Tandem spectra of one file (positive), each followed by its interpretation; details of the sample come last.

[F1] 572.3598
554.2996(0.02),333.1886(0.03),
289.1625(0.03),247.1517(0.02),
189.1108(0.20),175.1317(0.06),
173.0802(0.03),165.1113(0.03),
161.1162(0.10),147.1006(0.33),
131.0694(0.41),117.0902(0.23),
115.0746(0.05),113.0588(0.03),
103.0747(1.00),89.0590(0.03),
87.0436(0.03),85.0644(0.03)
C26H54NO12+; most likely C26H50O12 as [M+NH4]+. No structure assigned. tR 477 s.
Possible structures for C26H50O12 [M+NH4]+ (probability): C#CCOCCOCCOCCOCCOCCOCCOCCOCCOCCOCCOCCOC: 12%; not listed: 88%
Annotated peaks: 103.0747: C5H11O2+; 115.0746: C6H11O2+; 117.0902: C6H13O2+; 131.0694: C6H11O3+; 147.1006: C7H15O3+; 161.1162: C8H17O3+; 175.1317: C9H19O3+; 189.1108: C9H17O4+

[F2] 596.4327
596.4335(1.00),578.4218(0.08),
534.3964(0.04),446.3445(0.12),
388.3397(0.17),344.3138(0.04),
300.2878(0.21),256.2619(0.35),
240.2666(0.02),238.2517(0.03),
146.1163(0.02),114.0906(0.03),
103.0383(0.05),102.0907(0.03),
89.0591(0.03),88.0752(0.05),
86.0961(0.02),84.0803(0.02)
C30H62NO10+; most likely C30H61NO10 as [M+H]+. No structure assigned. tR 469 s.
Possible structures for C30H61NO10 [M+H]+ (probability): CCCCCCCCCCCCN(CCOCCOCCOCCO)CCOCCOCCOCCOCC(=O)O (in silico): 16%; not listed: 84%
Annotated peaks: 84.0803: C5H10N+; 86.0961: C5H12N+; 88.0752: C4H10NO+; 89.0591: C4H9O2+; 102.0907: C5H12NO+; 103.0383: C4H7O3+; 114.0906: C6H12NO+; 146.1163: C7H16NO2+; 238.2517: C16H32N+; 240.2666: C16H34N+; 256.2619: C16H34NO+; 300.2878: C18H38NO2+; 344.3138: C20H42NO3+; 388.3397: C22H46NO4+; 446.3445: C24H48NO6+ (C6H14O4 lost); 534.3964: C28H56NO8+ (C2H6O2 lost); 578.4218: C30H60NO9+ (H2O lost); 596.4335: C30H62NO10+ precursor

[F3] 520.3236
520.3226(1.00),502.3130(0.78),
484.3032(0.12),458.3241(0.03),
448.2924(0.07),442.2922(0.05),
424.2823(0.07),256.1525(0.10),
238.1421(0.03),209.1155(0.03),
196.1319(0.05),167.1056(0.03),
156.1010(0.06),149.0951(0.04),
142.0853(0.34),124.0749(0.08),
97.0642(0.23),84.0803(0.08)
Composition C29H46NO7+; not identified further. tR 483 s.
Annotated peaks: 84.0803: C5H10N+; 97.0642: C6H9O+; 124.0749: C7H10NO+; 142.0853: C7H12NO2+; 149.0951: C10H13O+; 156.1010: C8H14NO2+; 196.1319: C11H18NO2+; 256.1525: C13H22NO4+; 424.2823: C27H38NO3+ (C2H8O4 lost); 442.2922: C27H40NO4+ (C2H6O3 lost); 484.3032: C29H42NO5+ (2 H2O lost); 502.3130: C29H44NO6+ (H2O lost); 520.3226: C29H46NO7+ precursor

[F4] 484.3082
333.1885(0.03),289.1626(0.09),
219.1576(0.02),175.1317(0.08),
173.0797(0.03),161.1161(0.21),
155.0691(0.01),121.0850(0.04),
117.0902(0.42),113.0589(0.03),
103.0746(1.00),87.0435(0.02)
C22H46NO10+; most likely C22H42O10 as [M+NH4]+. No structure assigned. tR 478 s.
Annotated peaks: 103.0746: C5H11O2+; 117.0902: C6H13O2+; 161.1161: C8H17O3+; 175.1317: C9H19O3+

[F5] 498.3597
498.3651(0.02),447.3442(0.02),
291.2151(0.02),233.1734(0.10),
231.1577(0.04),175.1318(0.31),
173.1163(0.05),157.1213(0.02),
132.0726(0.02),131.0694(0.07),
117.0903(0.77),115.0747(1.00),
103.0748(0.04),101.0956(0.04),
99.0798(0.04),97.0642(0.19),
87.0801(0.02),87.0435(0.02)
C24H52NO9+; most likely C24H48O9 as [M+NH4]+. No structure assigned. tR 461 s.
Annotated peaks: 97.0642: C6H9O+; 99.0798: C6H11O+; 103.0748: C5H11O2+; 115.0747: C6H11O2+; 117.0903: C6H13O2+; 131.0694: C6H11O3+; 173.1163: C9H17O3+; 175.1318: C9H19O3+; 231.1577: C12H23O4+; 233.1734: C12H25O4+; 498.3651: C24H52NO9+ precursor

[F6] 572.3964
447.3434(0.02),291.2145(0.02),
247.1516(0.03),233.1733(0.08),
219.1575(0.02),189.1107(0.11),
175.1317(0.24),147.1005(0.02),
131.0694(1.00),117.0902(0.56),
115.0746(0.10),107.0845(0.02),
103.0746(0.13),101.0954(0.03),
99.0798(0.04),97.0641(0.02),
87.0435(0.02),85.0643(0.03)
C27H58NO11+; most likely C27H54O11 as [M+NH4]+. No structure assigned. Class: Organooxygen compounds. tR 484 s.
Possible structures for C27H54O11 [M+NH4]+ (probability): CC(O)COC(C)COC(C)COC(C)COC(C)COC(C)COC(C)COC(C)COC(C)C(=O)O (in silico): 21%; CC(O)COC(C)COC(C)COC(C)C(=O)OC(C)COC(C)COC(C)COC(C)COC(C)CO: 6%; CC(O)COC(C)COC(C)COC(C)COC(C)COC(C)COC(C)COC(C)COCCC(=O)O: 4%; not listed: 69%
Annotated peaks: 103.0746: C5H11O2+; 115.0746: C6H11O2+; 117.0902: C6H13O2+; 131.0694: C6H11O3+; 175.1317: C9H19O3+; 189.1107: C9H17O4+; 233.1733: C12H25O4+

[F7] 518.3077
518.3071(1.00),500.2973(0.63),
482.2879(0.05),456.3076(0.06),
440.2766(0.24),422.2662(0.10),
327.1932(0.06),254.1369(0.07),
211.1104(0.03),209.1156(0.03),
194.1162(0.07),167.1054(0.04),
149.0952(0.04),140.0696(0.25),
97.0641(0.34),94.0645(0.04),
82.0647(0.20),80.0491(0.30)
Composition C29H44NO7+; not identified further. tR 475 s.
Annotated peaks: 80.0491: C5H6N+; 82.0647: C5H8N+; 94.0645: C6H8N+; 97.0641: C6H9O+; 140.0696: C7H10NO2+; 149.0952: C10H13O+; 167.1054: C10H15O2+; 194.1162: C11H16NO2+; 209.1156: C12H17O3+; 211.1104: C15H15O+; 254.1369: C13H20NO4+; 327.1932: C21H27O3+ (C8H17NO4 lost); 422.2662: C27H36NO3+ (C2H8O4 lost); 440.2766: C27H38NO4+ (C2H6O3 lost); 456.3076: C28H42NO4+ (CH2O3 lost); 482.2879: C29H40NO5+ (2 H2O lost); 500.2973: C29H42NO6+ (H2O lost); 518.3071: C29H44NO7+ precursor

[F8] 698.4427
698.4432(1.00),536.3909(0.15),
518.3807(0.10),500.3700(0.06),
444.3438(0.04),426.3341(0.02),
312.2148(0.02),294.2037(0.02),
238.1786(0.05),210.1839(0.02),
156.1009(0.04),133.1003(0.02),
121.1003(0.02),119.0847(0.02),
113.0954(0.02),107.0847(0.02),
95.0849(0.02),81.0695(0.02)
Best ion formula, uncertain: C37H64NO11+. tR 482 s.
Annotated peaks: 81.0695: C6H9+; 95.0849: C7H11+; 107.0847: C8H11+; 113.0954: C7H13O+; 119.0847: C9H11+; 121.1003: C9H13+; 133.1003: C10H13+; 156.1009: C8H14NO2+; 210.1839: C13H24NO+; 238.1786: C14H24NO2+; 294.2037: C17H28NO3+; 312.2148: C17H30NO4+; 426.3341: C28H44NO2+; 444.3438: C28H46NO3+; 500.3700: C31H50NO4+ (C6H14O7 lost); 518.3807: C31H52NO5+ (C6H12O6 lost); 536.3909: C31H54NO6+ (C6H10O5 lost); 698.4432: C37H64NO11+ precursor

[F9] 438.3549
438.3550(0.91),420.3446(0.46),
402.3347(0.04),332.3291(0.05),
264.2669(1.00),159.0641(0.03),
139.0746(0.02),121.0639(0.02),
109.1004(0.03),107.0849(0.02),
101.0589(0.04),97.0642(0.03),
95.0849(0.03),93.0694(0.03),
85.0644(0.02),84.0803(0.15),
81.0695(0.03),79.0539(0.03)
Composition C26H48NO4+; not identified further. tR 481 s.
Annotated peaks: 84.0803: C5H10N+; 101.0589: C5H9O2+; 264.2669: C18H34N+ (C8H14O4 lost); 332.3291: C23H42N+ (C3H6O4 lost); 420.3446: C26H46NO3+ (H2O lost); 438.3550: C26H48NO4+ precursor

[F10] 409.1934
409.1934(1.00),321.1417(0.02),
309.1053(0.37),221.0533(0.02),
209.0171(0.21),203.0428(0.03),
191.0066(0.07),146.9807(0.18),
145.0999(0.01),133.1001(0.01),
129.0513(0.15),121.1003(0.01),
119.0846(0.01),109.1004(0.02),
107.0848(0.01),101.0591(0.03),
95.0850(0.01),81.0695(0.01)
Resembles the [M+Na]+ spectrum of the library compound (CCCCOCCOP(=O)(OCCOCCCC)OCCOCCC(C)O, m/z 437.2275); the precursor differs by -C2H4. Likely C16H35O8P, observed as [M+Na]+. The scaffold is a hypothesis. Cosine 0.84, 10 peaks. tR 480 s.
Annotated peaks: 129.0513: C4H10NaO3+; 146.9807: C2H5NaO4P+; 191.0066: C4H9NaO5P+; 203.0428: C6H13NaO4P+; 209.0171: C4H11NaO6P+; 221.0533: C6H15NaO5P+ (C10H20O3 lost); 309.1053: C10H23NaO7P+ (C6H12O lost); 321.1417: C12H27NaO6P+ (C4H8O2 lost); 409.1934: C16H35NaO8P+ precursor

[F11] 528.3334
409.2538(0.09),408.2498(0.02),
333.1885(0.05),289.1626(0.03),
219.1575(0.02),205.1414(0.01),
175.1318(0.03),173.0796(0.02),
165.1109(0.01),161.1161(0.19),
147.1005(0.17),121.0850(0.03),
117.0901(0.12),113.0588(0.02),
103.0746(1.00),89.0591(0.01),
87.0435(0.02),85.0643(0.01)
C24H50NO11+; most likely C24H46O11 as [M+NH4]+. No structure assigned. tR 476 s.
Annotated peaks: 103.0746: C5H11O2+; 117.0901: C6H13O2+; 147.1005: C7H15O3+; 161.1161: C8H17O3+

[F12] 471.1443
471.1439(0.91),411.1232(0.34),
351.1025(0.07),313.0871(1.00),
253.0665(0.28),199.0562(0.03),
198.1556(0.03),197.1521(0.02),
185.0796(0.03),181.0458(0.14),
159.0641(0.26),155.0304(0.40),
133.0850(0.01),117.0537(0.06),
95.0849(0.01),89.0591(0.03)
C19H28NaO12+; most likely C19H28O12 as [M+Na]+. No structure assigned. Class: Carboxylic acids and derivatives. tR 474 s.
Annotated peaks: 117.0537: C5H9O3+; 155.0304: C5H8NaO4+; 159.0641: C7H11O4+; 181.0458: C7H10NaO4+; 253.0665: C10H14NaO6+; 313.0871: C12H18NaO8+ (C7H10O4 lost); 351.1025: C15H20NaO8+ (C4H8O4 lost); 411.1232: C17H24NaO10+ (C2H4O2 lost); 471.1439: C19H28NaO12+ precursor

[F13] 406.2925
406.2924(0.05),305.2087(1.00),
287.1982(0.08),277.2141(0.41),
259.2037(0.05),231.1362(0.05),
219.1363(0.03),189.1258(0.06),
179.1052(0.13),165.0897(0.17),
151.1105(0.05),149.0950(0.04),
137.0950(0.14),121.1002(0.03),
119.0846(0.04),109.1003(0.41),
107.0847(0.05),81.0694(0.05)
Composition C24H40NO4+; not identified further. tR 475 s.
Annotated peaks: 81.0694: C6H9+; 107.0847: C8H11+; 109.1003: C8H13+; 137.0950: C9H13O+; 151.1105: C10H15O+; 165.0897: C10H13O2+; 179.1052: C11H15O2+; 189.1258: C13H17O+; 231.1362: C15H19O2+ (C9H21NO2 lost); 259.2037: C18H27O+ (C6H13NO3 lost); 277.2141: C18H29O2+ (C6H11NO2 lost); 287.1982: C19H27O2+ (C5H13NO2 lost); 305.2087: C19H29O3+ (C5H11NO lost); 406.2924: C24H40NO4+ precursor

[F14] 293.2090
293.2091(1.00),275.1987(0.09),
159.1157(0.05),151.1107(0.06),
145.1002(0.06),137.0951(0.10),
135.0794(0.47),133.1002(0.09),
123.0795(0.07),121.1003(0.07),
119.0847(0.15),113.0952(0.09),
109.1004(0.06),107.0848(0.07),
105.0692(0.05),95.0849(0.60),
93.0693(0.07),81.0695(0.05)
Composition C18H29O3+; not identified further. tR 464 s.
Annotated peaks: 81.0695: C6H9+; 93.0693: C7H9+; 95.0849: C7H11+ (C11H18O3 lost); 105.0692: C8H9+ (C10H20O3 lost); 107.0848: C8H11+ (C10H18O3 lost); 109.1004: C8H13+ (C10H16O3 lost); 113.0952: C7H13O+ (C11H16O2 lost); 119.0847: C9H11+ (C9H18O3 lost); 121.1003: C9H13+ (C9H16O3 lost); 123.0795: C8H11O+ (C10H18O2 lost); 133.1002: C10H13+ (C8H16O3 lost); 135.0794: C9H11O+ (C9H18O2 lost); 137.0951: C9H13O+ (C9H16O2 lost); 145.1002: C11H13+ (C7H16O3 lost); 151.1107: C10H15O+ (C8H14O2 lost); 159.1157: C12H15+ (C6H14O3 lost); 275.1987: C18H27O2+ (H2O lost); 293.2091: C18H29O3+ precursor

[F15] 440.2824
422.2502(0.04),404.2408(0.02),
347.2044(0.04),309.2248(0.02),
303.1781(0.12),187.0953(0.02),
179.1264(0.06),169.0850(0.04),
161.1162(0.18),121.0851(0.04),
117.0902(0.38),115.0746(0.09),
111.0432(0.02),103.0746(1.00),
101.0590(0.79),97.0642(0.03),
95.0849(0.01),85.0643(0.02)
C20H42NO9+; most likely C20H38O9 as [M+NH4]+. No structure assigned. tR 464 s.
Annotated peaks: 101.0590: C5H9O2+; 103.0746: C5H11O2+; 115.0746: C6H11O2+; 117.0902: C6H13O2+; 121.0851: C5H13O3+; 161.1162: C8H17O3+; 169.0850: C9H13O3+; 179.1264: C8H19O4+

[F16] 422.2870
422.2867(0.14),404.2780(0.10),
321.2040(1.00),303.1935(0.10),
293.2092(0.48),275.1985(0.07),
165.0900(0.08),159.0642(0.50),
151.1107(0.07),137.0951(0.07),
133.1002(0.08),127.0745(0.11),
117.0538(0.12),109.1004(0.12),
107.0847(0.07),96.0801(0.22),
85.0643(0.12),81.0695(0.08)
Composition C24H40NO5+; not identified further. tR 485 s.
Annotated peaks: 81.0695: C6H9+; 85.0643: C5H9O+; 96.0801: C6H10N+; 107.0847: C8H11+; 109.1004: C8H13+; 117.0538: C5H9O3+; 127.0745: C7H11O2+; 133.1002: C10H13+; 137.0951: C9H13O+; 151.1107: C10H15O+; 159.0642: C7H11O4+; 165.0900: C10H13O2+; 275.1985: C18H27O2+ (C6H13NO3 lost); 293.2092: C18H29O3+ (C6H11NO2 lost); 303.1935: C19H27O3+ (C5H13NO2 lost); 321.2040: C19H29O4+ (C5H11NO lost); 404.2780: C24H38NO4+ (H2O lost); 422.2867: C24H40NO5+ precursor

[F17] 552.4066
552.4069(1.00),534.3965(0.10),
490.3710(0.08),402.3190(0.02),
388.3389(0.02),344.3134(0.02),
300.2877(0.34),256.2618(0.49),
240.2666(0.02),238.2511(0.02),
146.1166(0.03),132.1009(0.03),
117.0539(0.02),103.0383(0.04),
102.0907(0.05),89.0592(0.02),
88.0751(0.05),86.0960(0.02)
Best ion formula, uncertain: C28H58NO9+. tR 467 s.
Annotated peaks: 88.0751: C4H10NO+; 102.0907: C5H12NO+; 103.0383: C4H7O3+; 132.1009: C6H14NO2+; 146.1166: C7H16NO2+; 256.2618: C16H34NO+; 300.2877: C18H38NO2+; 490.3710: C26H52NO7+ (C2H6O2 lost); 534.3965: C28H56NO8+ (H2O lost); 552.4069: C28H58NO9+ precursor

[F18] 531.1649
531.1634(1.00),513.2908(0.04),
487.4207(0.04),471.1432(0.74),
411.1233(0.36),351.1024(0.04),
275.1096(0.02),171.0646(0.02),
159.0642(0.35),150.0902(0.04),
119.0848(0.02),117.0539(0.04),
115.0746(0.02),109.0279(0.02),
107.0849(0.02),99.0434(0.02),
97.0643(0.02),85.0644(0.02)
C21H32NaO14+; most likely C21H32O14 as [M+Na]+. No structure assigned. tR 466 s.
Annotated peaks: 117.0539: C5H9O3+; 159.0642: C7H11O4+; 351.1024: C15H20NaO8+ (C6H12O6 lost); 411.1233: C17H24NaO10+ (C4H8O4 lost); 471.1432: C19H28NaO12+ (C2H4O2 lost); 531.1634: C21H32NaO14+ precursor

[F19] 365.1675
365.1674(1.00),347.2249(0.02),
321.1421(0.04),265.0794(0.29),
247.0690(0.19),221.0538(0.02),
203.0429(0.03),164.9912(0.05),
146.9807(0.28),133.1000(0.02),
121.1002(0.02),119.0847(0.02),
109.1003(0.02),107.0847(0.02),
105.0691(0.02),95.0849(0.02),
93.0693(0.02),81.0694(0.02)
C14H31NaO7P+; most likely C14H31O7P as [M+Na]+. No structure assigned. Class: Organic phosphoric acids and derivatives. tR 473 s.
Possible structures for C14H31O7P [M+Na]+ (probability): bis(2-butoxyethyl) 2-hydroxyethyl phosphate, CCCCOCCOP(=O)(OCCO)OCCOCCCC: 47%; not listed: 53%
Annotated peaks: 81.0694: C6H9+; 93.0693: C7H9+; 95.0849: C7H11+; 105.0691: C8H9+; 107.0847: C8H11+; 109.1003: C8H13+; 119.0847: C9H11+; 121.1002: C9H13+; 133.1000: C10H13+; 146.9807: C2H5NaO4P+; 164.9912: C2H7NaO5P+; 203.0429: C6H13NaO4P+ (C8H18O3 lost); 221.0538: C6H15NaO5P+ (C8H16O2 lost); 247.0690: C8H17NaO5P+ (C6H14O2 lost); 265.0794: C8H19NaO6P+ (C6H12O lost); 321.1421: C12H27NaO6P+ (C2H4O lost); 365.1674: C14H31NaO7P+ precursor

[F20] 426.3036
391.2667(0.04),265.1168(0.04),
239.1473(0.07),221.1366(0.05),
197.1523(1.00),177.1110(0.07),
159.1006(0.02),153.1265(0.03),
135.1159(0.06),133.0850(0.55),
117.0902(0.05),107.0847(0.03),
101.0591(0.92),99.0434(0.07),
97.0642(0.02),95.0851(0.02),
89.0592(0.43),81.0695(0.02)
C20H44NO8+; most likely C20H40O8 as [M+NH4]+. No structure assigned. Class: Fatty Acyls. tR 471 s.
Annotated peaks: 89.0592: C4H9O2+; 99.0434: C5H7O2+; 101.0591: C5H9O2+; 117.0902: C6H13O2+; 133.0850: C6H13O3+; 135.1159: C10H15+; 177.1110: C8H17O4+; 197.1523: C12H21O2+; 221.1366: C10H21O5+; 239.1473: C10H23O6+ (C10H21NO2 lost); 391.2667: C20H39O7+ (H2O + NH3 lost)

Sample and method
Source given for the study: environmental samples
Mass spectrometer: Q Exactive
Sample metadata: time: time point A; bloom: 2; material: sea spray aerosol; setting: BEAST 2018 mesocosm experiment
Dataset: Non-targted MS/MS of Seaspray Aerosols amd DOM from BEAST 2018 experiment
